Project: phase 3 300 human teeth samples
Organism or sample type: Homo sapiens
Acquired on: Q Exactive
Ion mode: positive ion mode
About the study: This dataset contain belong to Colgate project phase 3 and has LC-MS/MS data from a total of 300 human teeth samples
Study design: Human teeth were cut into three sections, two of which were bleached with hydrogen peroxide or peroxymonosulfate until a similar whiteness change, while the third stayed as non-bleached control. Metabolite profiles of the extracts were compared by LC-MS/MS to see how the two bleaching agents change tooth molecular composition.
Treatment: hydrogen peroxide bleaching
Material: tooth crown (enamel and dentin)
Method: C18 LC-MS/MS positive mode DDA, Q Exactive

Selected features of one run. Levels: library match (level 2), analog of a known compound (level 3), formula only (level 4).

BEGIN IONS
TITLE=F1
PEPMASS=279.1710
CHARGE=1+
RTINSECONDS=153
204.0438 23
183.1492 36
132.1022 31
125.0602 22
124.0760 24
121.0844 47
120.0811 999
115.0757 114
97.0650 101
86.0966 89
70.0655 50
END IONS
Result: Level 3: C15H22N2O3 | [M+H]+ | H-Phe-Leu-OH or isomer | C(C(C)C)C(NC(=O)C(N)Cc1ccccc1)C(=O)O Ambiguous: Phenylalanylisoleucine (CCC(C)C(NC(=O)C(N)Cc1ccccc1)C(=O)O) fits too. Compound class: Carboxylic acids and derivatives.
Peak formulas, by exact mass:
- 132.1022: C6H14NO2+
- 120.0811: C8H10N+
- 86.0966: C5H12N+
- 70.0655: C4H8N+

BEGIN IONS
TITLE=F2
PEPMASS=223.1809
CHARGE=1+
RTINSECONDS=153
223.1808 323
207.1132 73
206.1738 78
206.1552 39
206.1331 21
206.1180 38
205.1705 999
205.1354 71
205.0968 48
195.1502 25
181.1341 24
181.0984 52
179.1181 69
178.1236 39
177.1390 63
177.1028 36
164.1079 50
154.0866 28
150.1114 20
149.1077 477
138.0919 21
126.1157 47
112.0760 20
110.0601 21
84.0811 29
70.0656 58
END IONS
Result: C13H23N2O+; most likely C13H22N2O as [M+H]+. No structure assigned. Estimated probability 0.75.
Peak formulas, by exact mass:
- 223.1808: C13H23N2O+ precursor
- 205.1705: C13H21N2+ loss of H2O
- 179.1181: C10H15N2O+ loss of C3H8
- 177.1390: C11H17N2+ loss of C2H6O
- 164.1079: C10H14NO+ loss of C3H9N
- 149.1077: C9H13N2+ loss of C4H10O
- 70.0656: C4H8N+

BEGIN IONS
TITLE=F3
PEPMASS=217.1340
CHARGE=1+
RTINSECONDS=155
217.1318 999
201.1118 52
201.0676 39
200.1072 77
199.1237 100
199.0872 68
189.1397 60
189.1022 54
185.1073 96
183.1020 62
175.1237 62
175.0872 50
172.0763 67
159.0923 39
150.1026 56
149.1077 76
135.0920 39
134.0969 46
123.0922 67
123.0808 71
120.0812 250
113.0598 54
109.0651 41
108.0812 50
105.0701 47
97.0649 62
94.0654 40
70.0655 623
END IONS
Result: Not annotated.

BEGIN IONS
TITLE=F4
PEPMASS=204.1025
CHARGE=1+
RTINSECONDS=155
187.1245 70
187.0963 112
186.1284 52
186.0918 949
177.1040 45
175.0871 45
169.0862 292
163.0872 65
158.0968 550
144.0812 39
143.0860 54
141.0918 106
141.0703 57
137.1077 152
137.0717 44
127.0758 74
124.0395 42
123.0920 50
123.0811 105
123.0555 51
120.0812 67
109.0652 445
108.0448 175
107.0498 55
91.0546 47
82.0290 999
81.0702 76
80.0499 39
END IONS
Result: Composition C12H14NO2+; not identified further. Estimated probability 0.92.
Peak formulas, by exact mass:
- 186.0918: C12H12NO+ loss of H2O
- 158.0968: C11H12N+ loss of CH2O2
- 143.0860: C11H11+ loss of CH3NO2
- 141.0703: C11H9+ loss of CH5NO2
- 127.0758: C7H11O2+ loss of C5H3N
- 124.0395: C6H6NO2+ loss of C6H8
- 123.0811: C8H11O+ loss of C4H3NO
- 120.0812: C8H10N+ loss of C4H4O2
- 109.0652: C7H9O+ loss of C5H5NO
- 108.0448: C6H6NO+ loss of C6H8O
- 107.0498: C7H7O+ loss of C5H7NO
- 91.0546: C7H7+
- 82.0290: C4H4NO+
- 81.0702: C6H9+

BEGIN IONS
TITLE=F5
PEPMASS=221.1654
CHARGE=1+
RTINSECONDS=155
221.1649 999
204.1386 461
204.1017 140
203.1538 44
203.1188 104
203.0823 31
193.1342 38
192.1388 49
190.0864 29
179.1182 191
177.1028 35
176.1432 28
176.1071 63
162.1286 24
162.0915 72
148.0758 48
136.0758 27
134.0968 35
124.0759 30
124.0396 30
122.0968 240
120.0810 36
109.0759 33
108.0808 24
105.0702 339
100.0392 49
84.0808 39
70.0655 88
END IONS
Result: C13H21N2O+; most likely C13H20N2O as [M+H]+. No structure assigned. Estimated probability 0.85.
Peak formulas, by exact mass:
- 221.1649: C13H21N2O+ precursor
- 204.1386: C13H18NO+ loss of NH3
- 203.1538: C13H19N2+ loss of H2O
- 193.1342: C11H17N2O+ loss of C2H4
- 192.1388: C12H18NO+ loss of CH3N
- 179.1182: C10H15N2O+ loss of C3H6
- 177.1028: C10H13N2O+ loss of C3H8
- 176.1432: C12H18N+ loss of CH3NO
- 176.1071: C11H14NO+ loss of C2H7N
- 162.1286: C11H16N+ loss of C2H5NO
- 162.0915: C10H12NO+ loss of C3H9N
- 148.0758: C9H10NO+ loss of C4H11N
- 136.0758: C8H10NO+ loss of C5H11N
- 134.0968: C9H12N+ loss of C4H9NO
- 124.0759: C7H10NO+ loss of C6H11N
- 122.0968: C8H12N+ loss of C5H9NO
- 120.0810: C8H10N+
- 109.0759: C6H9N2+
- 108.0808: C7H10N+
- 105.0702: C8H9+
- 84.0808: C5H10N+
- 70.0655: C4H8N+

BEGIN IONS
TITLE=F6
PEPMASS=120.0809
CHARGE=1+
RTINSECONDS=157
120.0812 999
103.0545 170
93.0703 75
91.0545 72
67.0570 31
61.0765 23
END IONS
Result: Composition C8H10N+; not identified further. Estimated probability 1.00.
Peak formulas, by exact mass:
- 120.0812: C8H10N+ precursor
- 103.0545: C8H7+ loss of NH3
- 93.0703: C7H9+ loss of HCN
- 91.0545: C7H7+ loss of CH3N

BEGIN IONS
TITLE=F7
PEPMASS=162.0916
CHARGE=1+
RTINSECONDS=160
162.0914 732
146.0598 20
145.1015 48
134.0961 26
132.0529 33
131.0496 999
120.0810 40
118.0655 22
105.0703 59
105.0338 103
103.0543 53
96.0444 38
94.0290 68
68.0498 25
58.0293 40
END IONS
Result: Composition C10H12NO+; not identified further. Estimated probability 1.00.
Peak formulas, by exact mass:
- 162.0914: C10H12NO+ precursor
- 131.0496: C9H7O+ loss of CH5N
- 120.0810: C8H10N+ loss of C2H2O
- 105.0703: C8H9+ loss of C2H3NO
- 105.0338: C7H5O+ loss of C3H7N
- 103.0543: C8H7+ loss of C2H5NO
- 94.0290: C5H4NO+ loss of C5H8
- 58.0293: C2H4NO+

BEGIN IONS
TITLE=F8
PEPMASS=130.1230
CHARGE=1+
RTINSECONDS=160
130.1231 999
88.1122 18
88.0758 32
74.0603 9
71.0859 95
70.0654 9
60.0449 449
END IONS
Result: C7H16NO+; most likely C7H15NO as [M+H]+. No structure assigned. Estimated probability 0.97.
Peak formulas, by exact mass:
- 130.1231: C7H16NO+ precursor
- 88.1122: C5H14N+ loss of C2H2O
- 88.0758: C4H10NO+ loss of C3H6
- 71.0859: C5H11+ loss of C2H5NO
- 60.0449: C2H6NO+ loss of C5H10
Possible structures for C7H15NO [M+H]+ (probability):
- N-pentylacetamide, CCCCCNC(C)=O: 0.07
- N-(3-Methylbutyl)acetamide, CC(=O)NCCC(C)C: 0.04
- not listed: 0.89

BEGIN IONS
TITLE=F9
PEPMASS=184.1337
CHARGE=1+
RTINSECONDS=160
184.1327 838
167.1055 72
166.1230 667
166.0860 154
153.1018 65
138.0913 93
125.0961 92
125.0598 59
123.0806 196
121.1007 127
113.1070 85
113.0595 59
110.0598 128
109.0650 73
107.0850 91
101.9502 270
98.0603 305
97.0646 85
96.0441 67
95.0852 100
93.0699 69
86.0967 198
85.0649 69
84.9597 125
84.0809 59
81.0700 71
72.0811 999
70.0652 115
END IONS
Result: Composition C10H18NO2+; not identified further. Estimated probability 0.99.
Peak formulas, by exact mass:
- 184.1327: C10H18NO2+ precursor
- 166.1230: C10H16NO+ loss of H2O
- 138.0913: C8H12NO+ loss of C2H6O
- 125.0961: C8H13O+ loss of C2H5NO
- 125.0598: C7H9O2+ loss of C3H9N
- 123.0806: C8H11O+ loss of C2H7NO
- 121.1007: C9H13+ loss of CH5NO2
- 113.0595: C6H9O2+ loss of C4H9N
- 110.0598: C6H8NO+ loss of C4H10O
- 109.0650: C7H9O+ loss of C3H9NO
- 107.0850: C8H11+ loss of C2H7NO2
- 98.0603: C5H8NO+ loss of C5H10O
- 97.0646: C6H9O+ loss of C4H9NO
- 96.0441: C5H6NO+ loss of C5H12O
- 95.0852: C7H11+ loss of C3H7NO2
- 93.0699: C7H9+ loss of C3H9NO2
- 86.0967: C5H12N+ loss of C5H6O2
- 85.0649: C5H9O+ loss of C5H9NO
- 84.0809: C5H10N+
- 81.0700: C6H9+
- 72.0811: C4H10N+
- 70.0652: C4H8N+

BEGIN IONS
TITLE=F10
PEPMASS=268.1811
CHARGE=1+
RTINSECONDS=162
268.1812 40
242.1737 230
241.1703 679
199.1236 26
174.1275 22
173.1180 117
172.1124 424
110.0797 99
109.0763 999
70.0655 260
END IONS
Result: Composition C17H22N3+; not identified further. Estimated probability 0.99.
Peak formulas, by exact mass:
- 268.1812: C17H22N3+ precursor
- 241.1703: C16H21N2+ loss of HCN
- 172.1124: C12H14N+ loss of C5H8N2
- 109.0763: C6H9N2+
- 70.0655: C4H8N+

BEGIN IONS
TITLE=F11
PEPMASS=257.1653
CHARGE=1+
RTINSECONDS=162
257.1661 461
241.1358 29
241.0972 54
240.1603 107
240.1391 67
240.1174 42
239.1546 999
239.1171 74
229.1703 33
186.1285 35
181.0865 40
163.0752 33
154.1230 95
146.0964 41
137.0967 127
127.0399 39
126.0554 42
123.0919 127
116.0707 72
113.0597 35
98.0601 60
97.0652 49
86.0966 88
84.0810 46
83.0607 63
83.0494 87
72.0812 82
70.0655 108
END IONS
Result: Composition C16H21N2O+; not identified further. Estimated probability 0.99.
Peak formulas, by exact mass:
- 257.1661: C16H21N2O+ precursor
- 240.1391: C16H18NO+ loss of NH3
- 239.1546: C16H19N2+ loss of H2O
- 154.1230: C9H16NO+
- 146.0964: C10H12N+
- 137.0967: C9H13O+
- 123.0919: C7H11N2+
- 98.0601: C5H8NO+
- 97.0652: C6H9O+
- 86.0966: C5H12N+
- 84.0810: C5H10N+
- 83.0607: C4H7N2+
- 83.0494: C5H7O+
- 72.0812: C4H10N+
- 70.0655: C4H8N+

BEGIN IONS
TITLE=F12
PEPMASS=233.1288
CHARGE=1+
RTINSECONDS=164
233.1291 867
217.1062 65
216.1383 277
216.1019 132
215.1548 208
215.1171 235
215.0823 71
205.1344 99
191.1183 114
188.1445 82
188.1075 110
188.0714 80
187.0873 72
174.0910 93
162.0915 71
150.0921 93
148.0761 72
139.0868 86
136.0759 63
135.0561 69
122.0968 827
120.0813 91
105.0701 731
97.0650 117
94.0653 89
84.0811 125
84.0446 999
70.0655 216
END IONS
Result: C13H17N2O2+; most likely C13H16N2O2 as [M+H]+. No structure assigned. Class: Carboxylic acids and derivatives. Estimated probability 0.84.
Peak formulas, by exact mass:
- 233.1291: C13H17N2O2+ precursor
- 216.1019: C13H14NO2+ loss of NH3
- 205.1344: C12H17N2O+ loss of CO
- 191.1183: C11H15N2O+ loss of C2H2O
- 188.1075: C12H14NO+ loss of CH3NO
- 188.0714: C11H10NO2+ loss of C2H7N
- 187.0873: C11H11N2O+ loss of C2H6O
- 174.0910: C11H12NO+ loss of C2H5NO
- 162.0915: C10H12NO+ loss of C3H5NO
- 150.0921: C9H12NO+ loss of C4H5NO
- 148.0761: C9H10NO+ loss of C4H7NO
- 139.0868: C7H11N2O+ loss of C6H6O
- 136.0759: C8H10NO+ loss of C5H7NO
- 135.0561: C7H7N2O+ loss of C6H10O
- 122.0968: C8H12N+
- 120.0813: C8H10N+
- 105.0701: C8H9+
- 97.0650: C6H9O+
- 94.0653: C6H8N+
- 84.0811: C5H10N+
- 84.0446: C4H6NO+
- 70.0655: C4H8N+
Possible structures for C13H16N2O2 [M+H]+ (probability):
- 5-oxo-N-(2-phenylethyl)pyrrolidine-2-carboxamide, O=C1CCC(C(=O)NCCc2ccccc2)N1: 0.15
- not listed: 0.85
